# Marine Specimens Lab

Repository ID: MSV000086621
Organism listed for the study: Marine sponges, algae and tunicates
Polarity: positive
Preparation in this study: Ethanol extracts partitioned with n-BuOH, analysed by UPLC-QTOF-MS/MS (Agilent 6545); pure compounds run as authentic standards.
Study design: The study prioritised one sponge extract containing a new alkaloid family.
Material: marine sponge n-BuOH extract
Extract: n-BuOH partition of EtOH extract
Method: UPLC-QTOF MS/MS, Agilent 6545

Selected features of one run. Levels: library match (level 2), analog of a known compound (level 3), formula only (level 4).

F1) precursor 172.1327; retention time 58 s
51.9383 4
62.0182 4
65.0382 15 C5H5+
68.0249 4
70.0648 100 C4H8N+
71.0721 8
85.9878 4
90.0454 6
92.0550 3
106.0631 6
115.0521 5
117.0593 3
128.0584 10
129.0667 4
162.1655 5
Interpretation: C9H18NO2+; most likely C9H17NO2 as [M+H]+. No structure assigned. Confidence 0.92.

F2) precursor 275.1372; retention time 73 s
56.0493 30 C3H6N+
67.0543 21 C5H7+
77.0417 5
78.0332 6 C5H4N+
80.0490 10 C5H6N+
84.0816 100 C5H10N+
85.0364 6
90.0467 6
91.0563 18
96.0804 5 C6H10N+
102.0507 5
103.0601 8
105.0729 7
107.0478 7 C7H7O+
108.0831 5
117.0694 7 C9H9+
118.0647 6 C8H8N+
119.0491 14 C8H7O+
119.0713 5 C5H11O3+
128.0682 9
129.0711 5 C10H9+
136.0752 17 C8H10NO+
141.0722 5
148.1107 6 C10H14N+
153.1029 16 C8H13N2O+
170.0984 5
172.1091 8
173.1056 4 C11H13N2+
184.1103 7 C13H14N+ loss of C2H5NO3
194.0954 4 C14H12N+ loss of CH7NO3
196.1104 17 C14H14N+ loss of CH5NO3
198.1135 5
212.1051 8 C14H14NO+ loss of CH5NO2
213.1396 7 C14H17N2+ loss of CH2O3
229.1327 30 C14H17N2O+ loss of CH2O2
230.1392 6
Interpretation: C15H19N2O3+ fits the precursor and fragments; [M+H]+ of C15H18N2O3. Structure not assigned.

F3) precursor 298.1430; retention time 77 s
59.0492 8 C3H7O+
70.0682 7
74.0647 5
83.0857 5 C6H11+
115.0529 7 C9H7+
127.0543 5 C10H7+
140.0519 7
152.0524 8
154.0627 25
159.0483 6
166.0736 6
171.8368 4
172.0818 5
177.0946 5
178.0759 9
179.0884 8
181.0850 5 C10H13O3+
182.0601 100 C12H8NO+
183.0621 22
191.0784 12
192.0727 7
193.0866 5 C11H13O3+
200.0700 5 C12H10NO2+ loss of C6H10O
204.0768 16
205.0846 32 C12H13O3+ loss of C6H7N
206.0958 37 C15H12N+ loss of C3H8O3
208.1133 21 C15H14N+ loss of C3H6O3
209.1163 11 C12H17O3+ loss of C6H3N
213.0179 7
219.0640 8
220.0738 5 C15H10NO+ loss of C3H10O2
221.0719 6
238.0823 5
252.1005 49 C16H14NO2+ loss of C2H6O
253.1016 21
254.1255 7
Interpretation: C18H20NO3+; most likely C18H19NO3 as [M+H]+. No structure assigned. Confidence 0.76.

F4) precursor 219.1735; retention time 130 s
55.0149 16
55.0532 82 C4H7+
57.0695 21 C4H9+
65.0388 21 C5H5+
67.0268 17
67.0540 47 C5H7+
69.0682 20
77.0375 74 C6H5+
78.0397 17
79.0535 68 C6H7+
80.0549 19
81.0695 54 C6H9+
91.0542 91 C7H7+
92.0619 25
93.0697 39 C7H9+
103.0550 15 C8H7+
105.0711 72 C8H9+
107.0894 26
115.0562 19
116.0563 18
117.0688 37 C9H9+
119.0848 100 C9H11+
121.1016 34 C9H13+ loss of C6H10O
129.0683 25
130.0643 29
131.0901 27
133.1055 27
135.0863 20
145.0968 44
146.1050 16
147.0813 16 C10H11O+ loss of C5H12
147.1113 23
155.0820 29
158.0715 20
188.1202 22
189.1244 14
Interpretation: Composition C15H23O+; not identified further. Confidence 1.00.

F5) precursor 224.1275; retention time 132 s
55.0546 68 C4H7+
56.0590 12
67.0543 90 C5H7+
68.0585 32
69.0337 42 C4H5O+
69.0544 16
77.0412 25
79.0537 30 C6H7+
80.0600 15
81.0604 34
82.0631 26
91.0522 16
94.0636 32 C6H8N+
95.0698 26
95.0849 94 C7H11+
97.0890 14
103.0555 27 C8H7+
105.0691 70 C8H9+
106.0649 52 C7H8N+
107.0748 58
108.0750 13
118.0732 20
121.0702 14
121.0880 92
122.0955 100 C8H12N+
123.0825 54
125.0811 12
136.1115 58 C9H14N+ loss of C3H4O3
137.1160 27
148.0746 47 C9H10NO+ loss of C3H8O2
149.0825 33
153.0488 16
153.0708 18 C12H9+ loss of H9NO3
164.1060 29 C10H14NO+ loss of C2H4O2
165.1052 12
195.0544 12
Interpretation: Composition C12H18NO3+; not identified further. Confidence 0.99.

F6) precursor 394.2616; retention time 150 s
55.0544 11 C4H7+
57.0689 6 C4H9+
58.0648 13 C3H8N+
69.0696 10 C5H9+
81.0698 6 C6H9+
83.0862 7 C6H11+
140.0377 100 C3H10NO3S+
142.0329 7 C6H8NOS+
Interpretation: Composition C19H40NO5S+; not identified further. This ion alone may not settle the call. Confidence 0.91.

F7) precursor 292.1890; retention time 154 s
53.0390 5 C4H5+
55.0181 6 C3H3O+
57.0678 4
58.0686 3
67.0553 17 C5H7+
79.0578 5
80.0492 18 C5H6N+
81.0729 10
93.0701 5 C7H9+
94.0660 6 C6H8N+
95.0859 14 C7H11+
105.0686 8 C8H9+
108.0434 100 C6H6NO+
109.0484 5
115.0509 5
119.0869 4 C9H11+
130.0630 3
133.0854 6
133.0995 7
134.0577 5
147.1167 3
152.1482 4
154.0481 5
154.0847 4
159.0644 5
163.1025 4
175.0945 3
187.1472 4 C14H19+
188.1116 6
213.1503 4
218.1925 4
231.1123 5
231.1580 4
237.1100 5
246.1857 44 C16H24NO+ loss of CH2O2
247.1846 17
Interpretation: C17H26NO3+; most likely C17H25NO3 as [M+H]+. No structure assigned. Confidence 0.81.

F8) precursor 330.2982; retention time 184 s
55.0158 5
55.0564 21
56.0511 25
58.0288 6 C2H4NO+
60.0449 39 C2H6NO+
67.0554 8 C5H7+
69.0693 5 C5H9+
71.0868 13 C5H11+
72.0430 6 C3H6NO+
73.0644 4
74.0613 100 C3H8NO+
81.0700 5 C6H9+
83.0869 4
91.0514 3
94.0645 3
95.0857 10 C7H11+
97.0797 5
122.0469 4
124.9879 4
148.0381 5
161.0086 4
196.1190 3
199.1524 3
296.8060 3
Interpretation: Composition C19H40NO3+; not identified further. Confidence 1.00.

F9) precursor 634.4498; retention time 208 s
57.0703 27 C4H9+
58.0721 4
71.0862 44 C5H11+
72.0869 3
85.1029 16
87.0443 15 C4H7O2+
89.0597 100 C4H9O2+
90.0632 12
121.0653 20 C8H9O+
133.0861 25 C6H13O3+
134.0853 7
135.0840 3
147.0838 4
149.0947 8 C10H13O+
149.1305 3
163.1101 3 C11H15O+
165.0917 7 C10H13O2+
193.1240 8
247.2066 18 C17H27O+
248.2154 4
291.2356 7
Interpretation: [M+NH4]+ of C33H60O10. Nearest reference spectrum Nonoxynol-9, CCCCCCCCCc1ccc(OCCOCCOCCOCCOCCOCCOCCOCCOCCO)cc1; the fit is partial, so an isomer is as likely.

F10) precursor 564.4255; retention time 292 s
55.0186 6 C3H3O+
57.0699 12 C4H9+
69.0712 4 C5H9+
71.0858 7 C5H11+
73.0288 6 C3H5O2+
85.1003 11 C6H13+
102.9851 26 C3H3O2S+
104.9829 4
120.9957 100 C3H5O3S+
122.9943 5
193.0157 6 C6H9O5S+
281.2953 4
282.2788 16 C18H36NO+
310.3078 15 C20H40NO+
311.3119 4
Interpretation: C30H62NO6S+; most likely C30H58O6S as [M+NH4]+. No structure assigned. Confidence 0.94.
Structure candidates for C30H58O6S [M+NH4]+, most likely first: Propanoic acid, 3,3'-sulfonylbis-, didodecyl ester, CCCCCCCCCCCCOC(=O)CCS(=O)(=O)CCC(=O)OCCCCCCCCCCCC, p=0.17 | CCCCCCCCCCC(C)OC(=O)CCS(=O)(=O)CCC(=O)OC(C)CCCCCCCCCC (in silico), p=0.03 | not listed, p=0.80

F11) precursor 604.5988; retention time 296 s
55.0549 7 C4H7+
56.0489 5 C3H6N+
57.0326 6 C3H5O+
57.0685 4 C4H9+
59.0491 10 C3H7O+
60.0424 3
71.0856 4 C5H11+
79.0555 4
81.0691 6 C6H9+
82.0653 4
83.0863 3
87.0442 15 C4H7O2+
93.0741 3
95.0836 6
109.1031 5
126.1366 4
250.2528 11 C17H32N+
251.2528 5
252.2697 5 C17H34N+
253.2667 4
264.2670 100 C18H34N+
265.2710 40
266.2773 4
278.2845 12 C19H36N+
279.2852 4
282.2796 14 C18H36NO+
283.2820 3
Interpretation: Fragments are those of a ceramide. Mass fits Cer 18:1;O2/22:0, C40H79NO3, as [M+H-H2O]+.
